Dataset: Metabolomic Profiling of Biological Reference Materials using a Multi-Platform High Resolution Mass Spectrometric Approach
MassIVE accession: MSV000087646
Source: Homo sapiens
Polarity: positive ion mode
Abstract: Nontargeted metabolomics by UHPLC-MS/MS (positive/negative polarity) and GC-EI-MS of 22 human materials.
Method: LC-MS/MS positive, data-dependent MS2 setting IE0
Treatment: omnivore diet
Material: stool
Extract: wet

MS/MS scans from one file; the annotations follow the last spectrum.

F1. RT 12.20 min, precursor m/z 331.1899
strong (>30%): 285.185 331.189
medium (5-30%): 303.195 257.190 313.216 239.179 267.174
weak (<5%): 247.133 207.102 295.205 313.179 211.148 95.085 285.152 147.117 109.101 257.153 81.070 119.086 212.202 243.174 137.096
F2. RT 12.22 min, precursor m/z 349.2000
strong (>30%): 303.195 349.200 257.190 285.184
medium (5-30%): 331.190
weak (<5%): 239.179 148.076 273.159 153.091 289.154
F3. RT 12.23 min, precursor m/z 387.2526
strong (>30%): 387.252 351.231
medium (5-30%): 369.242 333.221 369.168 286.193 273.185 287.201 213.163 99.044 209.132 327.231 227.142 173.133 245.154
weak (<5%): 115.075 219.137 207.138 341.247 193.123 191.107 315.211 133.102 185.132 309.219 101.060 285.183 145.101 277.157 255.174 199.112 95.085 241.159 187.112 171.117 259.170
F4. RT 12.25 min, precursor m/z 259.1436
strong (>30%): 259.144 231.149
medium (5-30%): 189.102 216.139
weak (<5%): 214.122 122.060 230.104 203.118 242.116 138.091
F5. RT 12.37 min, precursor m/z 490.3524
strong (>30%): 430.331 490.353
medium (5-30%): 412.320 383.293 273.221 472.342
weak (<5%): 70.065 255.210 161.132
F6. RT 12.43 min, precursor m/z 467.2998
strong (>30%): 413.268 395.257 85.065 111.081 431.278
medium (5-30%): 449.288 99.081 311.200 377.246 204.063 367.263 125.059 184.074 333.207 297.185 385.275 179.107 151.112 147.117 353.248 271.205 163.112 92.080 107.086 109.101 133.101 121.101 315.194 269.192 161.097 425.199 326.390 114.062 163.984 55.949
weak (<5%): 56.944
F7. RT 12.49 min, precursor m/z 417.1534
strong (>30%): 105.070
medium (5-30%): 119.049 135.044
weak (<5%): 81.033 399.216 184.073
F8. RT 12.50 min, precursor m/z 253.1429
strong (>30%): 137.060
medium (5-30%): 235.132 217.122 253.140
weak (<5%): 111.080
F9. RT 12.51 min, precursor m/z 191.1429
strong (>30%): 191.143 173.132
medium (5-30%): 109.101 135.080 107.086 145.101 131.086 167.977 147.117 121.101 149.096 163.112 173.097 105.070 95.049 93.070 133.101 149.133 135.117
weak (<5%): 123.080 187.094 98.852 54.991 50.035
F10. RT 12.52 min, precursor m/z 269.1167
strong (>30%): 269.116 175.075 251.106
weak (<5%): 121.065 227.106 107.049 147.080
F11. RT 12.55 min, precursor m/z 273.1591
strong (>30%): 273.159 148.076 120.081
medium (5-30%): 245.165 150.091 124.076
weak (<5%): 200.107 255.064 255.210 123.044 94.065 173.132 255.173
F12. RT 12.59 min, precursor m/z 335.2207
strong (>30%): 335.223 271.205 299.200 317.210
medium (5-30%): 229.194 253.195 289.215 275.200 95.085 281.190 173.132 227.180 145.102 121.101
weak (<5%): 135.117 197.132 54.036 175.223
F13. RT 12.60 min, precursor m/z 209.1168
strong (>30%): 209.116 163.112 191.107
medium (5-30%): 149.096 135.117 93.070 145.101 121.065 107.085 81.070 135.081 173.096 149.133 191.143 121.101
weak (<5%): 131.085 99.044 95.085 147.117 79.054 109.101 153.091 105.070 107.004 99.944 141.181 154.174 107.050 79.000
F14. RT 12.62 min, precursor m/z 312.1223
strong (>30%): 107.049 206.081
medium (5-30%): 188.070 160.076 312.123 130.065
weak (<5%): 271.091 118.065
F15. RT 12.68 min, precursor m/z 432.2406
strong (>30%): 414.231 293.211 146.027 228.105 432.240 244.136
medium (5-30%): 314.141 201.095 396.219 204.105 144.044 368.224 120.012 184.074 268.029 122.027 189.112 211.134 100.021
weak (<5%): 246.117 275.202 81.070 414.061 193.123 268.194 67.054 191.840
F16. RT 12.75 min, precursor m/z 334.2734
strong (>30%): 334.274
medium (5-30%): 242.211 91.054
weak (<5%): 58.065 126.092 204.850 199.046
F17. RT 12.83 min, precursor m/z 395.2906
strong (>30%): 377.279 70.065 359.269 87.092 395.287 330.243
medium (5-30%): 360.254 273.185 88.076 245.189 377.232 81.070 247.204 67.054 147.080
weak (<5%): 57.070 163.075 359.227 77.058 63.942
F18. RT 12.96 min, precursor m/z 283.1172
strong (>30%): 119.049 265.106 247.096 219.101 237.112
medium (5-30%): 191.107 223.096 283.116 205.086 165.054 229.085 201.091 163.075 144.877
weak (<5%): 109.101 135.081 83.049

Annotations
F1 (331.1899): Composition C20H27O4+; not identified further. Confidence 1.00.
Peak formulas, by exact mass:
  m/z 331.189 C20H27O4+ (precursor)
  m/z 303.195 C19H27O3+ (CO lost)
  m/z 285.185 C19H25O2+ (CH2O2 lost)
  m/z 267.174 C19H23O+ (CH2O2 + H2O lost)
  m/z 257.190 C18H25O+ (C2H2O3 lost)
  m/z 247.133 C15H19O3+ (C5H8O lost)
  m/z 239.179 C18H23+ (C2H4O4 lost)
  m/z 207.102 C12H15O3+
F2 (349.2000): C20H29O5+; most likely C20H28O5 as [M+H]+. No structure assigned.
Peak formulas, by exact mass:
  m/z 349.200 C20H29O5+ (precursor)
  m/z 331.190 C20H27O4+ (H2O lost)
  m/z 303.195 C19H27O3+ (CH2O2 lost)
  m/z 285.184 C19H25O2+ (CH2O2 + H2O lost)
  m/z 257.190 C18H25O+ (C2H4O4 lost)
  m/z 239.179 C18H23+
Structure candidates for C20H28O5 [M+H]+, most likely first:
  14% Gibberellin A53, C=C1CC23CC1(O)CCC2C1(C)CCCC(C)(C(=O)O)C1C3C(=O)O
  9% C=C1C(=O)OC23CCC4C(C)(C(=O)O)CCCC4(C)C2CCC1(O)C3
  77% other
F3 (387.2526): Composition C24H35O4+; not identified further. Likely class: Steroids and steroid derivatives. Confidence 0.99.
Peak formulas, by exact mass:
  m/z 387.252 C24H35O4+ (precursor)
  m/z 369.242 C24H33O3+ (H2O lost)
  m/z 351.231 C24H31O2+ (2 H2O lost)
  m/z 341.247 C23H33O2+ (CH2O2 lost)
  m/z 333.221 C24H29O+ (3 H2O lost)
  m/z 327.231 C22H31O2+ (C2H4O2 lost)
  m/z 315.211 C24H27+ (H8O4 lost)
  m/z 287.201 C19H27O2+
  m/z 286.193 C19H26O2+•
  m/z 273.185 C18H25O2+
  m/z 259.170 C17H23O2+
  m/z 255.174 C18H23O+
  m/z 245.154 C16H21O2+
  m/z 241.159 C17H21O+
  m/z 227.142 C16H19O+
  m/z 219.137 C14H19O2+
  m/z 213.163 C16H21+
  m/z 209.132 C16H17+
  m/z 207.138 C13H19O2+
  m/z 199.112 C14H15O+
  m/z 193.123 C12H17O2+
  m/z 191.107 C12H15O2+
  m/z 187.112 C13H15O+
  m/z 185.132 C14H17+
  m/z 173.133 C13H17+
  m/z 171.117 C13H15+
  m/z 145.101 C11H13+
  m/z 133.102 C10H13+
  m/z 115.075 C6H11O2+
  m/z 101.060 C5H9O2+
  m/z 99.044 C5H7O2+
  m/z 95.085 C7H11+
F4 (259.1436): Best ion formula, uncertain: C15H19N2O2+. Confidence 0.73.
Peak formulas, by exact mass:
  m/z 259.144 C15H19N2O2+ (precursor)
  m/z 231.149 C14H19N2O+ (CO lost)
  m/z 216.139 C14H18NO+ (HNCO lost)
  m/z 214.122 C14H16NO+ (CH3NO lost)
  m/z 189.102 C11H13N2O+ (C4H6O lost)
  m/z 122.060 C7H8NO+
F5 (490.3524): Composition C29H48NO5+; not identified further. Confidence 0.99.
Peak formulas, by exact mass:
  m/z 490.353 C29H48NO5+ (precursor)
  m/z 472.342 C29H46NO4+ (H2O lost)
  m/z 430.331 C27H44NO3+ (C2H4O2 lost)
  m/z 412.320 C27H42NO2+ (C2H6O3 lost)
  m/z 383.293 C26H39O2+
  m/z 273.221 C19H29O+
  m/z 70.065 C4H8N+
F6 (467.2998): Composition C26H43O7+; not identified further. Confidence 0.93.
Peak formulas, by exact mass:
  m/z 449.288 C26H41O6+ (H2O lost)
  m/z 431.278 C26H39O5+ (2 H2O lost)
  m/z 413.268 C26H37O4+ (3 H2O lost)
  m/z 395.257 C26H35O3+ (H8O4 lost)
  m/z 377.246 C26H33O2+ (H10O5 lost)
  m/z 367.263 C25H35O2+
  m/z 353.248 C24H33O2+
  m/z 333.207 C20H29O4+
  m/z 271.205 C19H27O+
  m/z 184.074 C9H12O4+•
  m/z 179.107 C11H15O2+
  m/z 163.112 C11H15O+
  m/z 151.112 C10H15O+
  m/z 147.117 C11H15+
  m/z 133.101 C10H13+
  m/z 125.059 C7H9O2+
  m/z 121.101 C9H13+
  m/z 111.081 C7H11O+
  m/z 109.101 C8H13+
  m/z 107.086 C8H11+
  m/z 99.081 C6H11O+
  m/z 85.065 C5H9O+
F7 (417.1534): Level 4: C22H24O8 | [M+H]+.
Peak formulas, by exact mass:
  m/z 135.044 C8H7O2+
  m/z 119.049 C8H7O+
  m/z 105.070 C8H9+
F8 (253.1429): C14H21O4+; most likely C14H20O4 as [M+H]+. No structure assigned.
Peak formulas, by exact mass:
  m/z 235.132 C14H19O3+ (H2O lost)
  m/z 217.122 C14H17O2+ (2 H2O lost)
  m/z 137.060 C8H9O2+
Structure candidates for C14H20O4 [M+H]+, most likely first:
  8% 7-(3-hydroxy-5-methoxyphenyl)heptanoic acid, COc1cc(O)cc(CCCCCCC(=O)O)c1
  3% COc1cc(CCCCCCC(=O)O)ccc1O (in silico)
  89% other
F9 (191.1429): Composition C13H19O+; not identified further. Confidence 1.00.
Peak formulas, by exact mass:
  m/z 191.143 C13H19O+ (precursor)
  m/z 173.132 C13H17+ (H2O lost)
  m/z 163.112 C11H15O+ (C2H4 lost)
  m/z 149.133 C11H17+ (C2H2O lost)
  m/z 149.096 C10H13O+ (C3H6 lost)
  m/z 147.117 C11H15+ (C2H4O lost)
  m/z 145.101 C11H13+ (C2H6O lost)
  m/z 135.117 C10H15+ (C3H4O lost)
  m/z 135.080 C9H11O+ (C4H8 lost)
  m/z 133.101 C10H13+ (C3H6O lost)
  m/z 131.086 C10H11+ (C3H8O lost)
  m/z 123.080 C8H11O+ (C5H8 lost)
  m/z 121.101 C9H13+ (C4H6O lost)
  m/z 109.101 C8H13+ (C5H6O lost)
  m/z 107.086 C8H11+ (C5H8O lost)
  m/z 105.070 C8H9+ (C5H10O lost)
  m/z 95.049 C6H7O+ (C7H12 lost)
  m/z 93.070 C7H9+ (C6H10O lost)
F10 (269.1167): Composition C17H17O3+; not identified further.
Peak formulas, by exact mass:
  m/z 269.116 C17H17O3+ (precursor)
  m/z 251.106 C17H15O2+ (H2O lost)
  m/z 227.106 C15H15O2+ (C2H2O lost)
  m/z 175.075 C11H11O2+ (C6H6O lost)
  m/z 121.065 C8H9O+
  m/z 107.049 C7H7O+
F11 (273.1591): Best formula C16H20N2O2 as [M+H]+; not identified further.
Peak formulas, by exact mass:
  m/z 273.159 C16H21N2O2+ (precursor)
  m/z 245.165 C15H21N2O+ (CO lost)
  m/z 200.107 C13H14NO+ (C3H7NO lost)
  m/z 150.091 C9H12NO+
  m/z 148.076 C9H10NO+
  m/z 124.076 C7H10NO+
  m/z 123.044 C7H7O2+
  m/z 120.081 C8H10N+
  m/z 94.065 C6H8N+
F12 (335.2207): C20H31O4+; most likely C20H30O4 as [M+H]+. No structure assigned. Confidence 0.74.
Peak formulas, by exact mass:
  m/z 335.223 C20H31O4+ (precursor)
  m/z 317.210 C20H29O3+ (H2O lost)
  m/z 299.200 C20H27O2+ (2 H2O lost)
  m/z 289.215 C19H29O2+ (CH2O2 lost)
  m/z 281.190 C20H25O+ (3 H2O lost)
  m/z 275.200 C18H27O2+ (C2H4O2 lost)
  m/z 271.205 C19H27O+ (CH2O2 + H2O lost)
  m/z 253.195 C19H25+ (CH6O4 lost)
  m/z 229.194 C17H25+
  m/z 227.180 C17H23+
  m/z 173.132 C13H17+
  m/z 145.102 C11H13+
  m/z 135.117 C10H15+
  m/z 121.101 C9H13+
  m/z 95.085 C7H11+
Structure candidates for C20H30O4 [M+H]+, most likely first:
  16% C=CC1(C)CC(O)C2(CCC3C(C)(C(=O)O)CCCC3(C)C2=O)C1
  84% other
F13 (209.1168): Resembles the [M+H]+ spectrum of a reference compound (CC(C(=O)O)=C1CCC2(C)CCC(=O)C(C)C2C1=O, m/z 265.1434); the precursor differs by -C3H4O. So [M+H]+ of C12H16O3. Treat the relationship as a lead only.
Peak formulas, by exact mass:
  m/z 209.116 C12H17O3+ (precursor)
  m/z 191.107 C12H15O2+ (H2O lost)
  m/z 173.096 C12H13O+ (2 H2O lost)
  m/z 163.112 C11H15O+ (CH2O2 lost)
  m/z 149.096 C10H13O+ (C2H4O2 lost)
  m/z 147.117 C11H15+ (CH2O3 lost)
  m/z 145.101 C11H13+ (CH2O2 + H2O lost)
  m/z 135.117 C10H15+ (C2H2O3 lost)
  m/z 135.081 C9H11O+ (C3H6O2 lost)
  m/z 131.085 C10H11+ (C2H6O3 lost)
  m/z 121.101 C9H13+ (C3H4O3 lost)
  m/z 121.065 C8H9O+ (C4H8O2 lost)
  m/z 107.085 C8H11+
  m/z 105.070 C8H9+
  m/z 95.085 C7H11+
  m/z 93.070 C7H9+
  m/z 81.070 C6H9+
  m/z 79.054 C6H7+
F14 (312.1223): Composition C18H18NO4+; not identified further. Likely class: Indoles and derivatives. Confidence 1.00.
Peak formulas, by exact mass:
  m/z 312.123 C18H18NO4+ (precursor)
  m/z 206.081 C11H12NO3+
  m/z 188.070 C11H10NO2+
  m/z 160.076 C10H10NO+
  m/z 130.065 C9H8N+
  m/z 107.049 C7H7O+
F15 (432.2406): C21H38NO6S+; most likely C21H37NO6S as [M+H]+. No structure assigned. Confidence 0.87.
Peak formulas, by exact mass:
  m/z 432.240 C21H38NO6S+ (precursor)
  m/z 414.231 C21H36NO5S+ (H2O lost)
  m/z 396.219 C21H34NO4S+ (2 H2O lost)
  m/z 368.224 C20H34NO3S+ (CH2O2 + H2O lost)
  m/z 314.141 C15H24NO4S+
  m/z 293.211 C18H29O3+
  m/z 244.136 C12H22NO2S+
  m/z 228.105 C11H18NO2S+
  m/z 204.105 C9H18NO2S+
  m/z 201.095 C10H17O2S+
  m/z 193.123 C12H17O2+
  m/z 189.112 C9H17O4+
  m/z 146.027 C5H8NO2S+
  m/z 144.044 C9H6NO+
  m/z 122.027 C3H8NO2S+
  m/z 120.012 C3H6NO2S+
  m/z 100.021 C4H6NS+
  m/z 81.070 C6H9+
Structure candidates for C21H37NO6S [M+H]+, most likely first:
  13% CCCCCC(O)C(C=CC(=O)CCCCCCCC(=O)O)SCC(N)C(=O)O (in silico)
  7% CCCCCC1OC1C(CC(=O)CCCCCCCC(=O)O)SCC(N)C(=O)O (in silico)
  80% other
F16 (334.2734): C21H36NO2+; most likely C21H36NO2 as [M]+. No structure assigned. Confidence 0.97.
Peak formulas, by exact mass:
  m/z 334.274 C21H36NO2+ (precursor)
  m/z 242.211 C14H28NO2+ (C7H8 lost)
  m/z 126.092 C7H12NO+
  m/z 91.054 C7H7+
  m/z 58.065 C3H8N+
Structure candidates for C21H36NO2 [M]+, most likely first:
  20% C[N+](C)(CCCCCCCCCCCC(=O)O)Cc1ccccc1 (in silico)
  80% other
F17 (395.2906): C22H39N2O4+; most likely C22H38N2O4 as [M+H]+. No structure assigned.
Peak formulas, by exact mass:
  m/z 395.287 C22H39N2O4+ (precursor)
  m/z 377.279 C22H37N2O3+ (H2O lost)
  m/z 360.254 C22H34NO3+ (H2O + NH3 lost)
  m/z 359.269 C22H35N2O2+ (2 H2O lost)
  m/z 330.243 C21H32NO2+ (CH7NO2 lost)
  m/z 245.189 C17H25O+
  m/z 163.075 C10H11O2+
  m/z 147.080 C10H11O+
  m/z 88.076 C4H10NO+
  m/z 87.092 C4H11N2+
  m/z 81.070 C6H9+
  m/z 70.065 C4H8N+
  m/z 67.054 C5H7+
  m/z 57.070 C4H9+
F18 (283.1172): C14H19O6+; most likely C14H18O6 as [M+H]+. No structure assigned. Confidence 0.95.
Peak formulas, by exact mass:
  m/z 283.116 C14H19O6+ (precursor)
  m/z 265.106 C14H17O5+ (H2O lost)
  m/z 247.096 C14H15O4+ (2 H2O lost)
  m/z 237.112 C13H17O4+ (CH2O2 lost)
  m/z 229.085 C14H13O3+ (3 H2O lost)
  m/z 223.096 C12H15O4+ (C2H4O2 lost)
  m/z 219.101 C13H15O3+ (CH2O2 + H2O lost)
  m/z 205.086 C12H13O3+ (C2H6O3 lost)
  m/z 201.091 C13H13O2+ (CH6O4 lost)
  m/z 191.107 C12H15O2+ (C2H4O4 lost)
  m/z 165.054 C9H9O3+
  m/z 163.075 C10H11O2+
  m/z 135.081 C9H11O+
  m/z 119.049 C8H7O+
  m/z 109.101 C8H13+
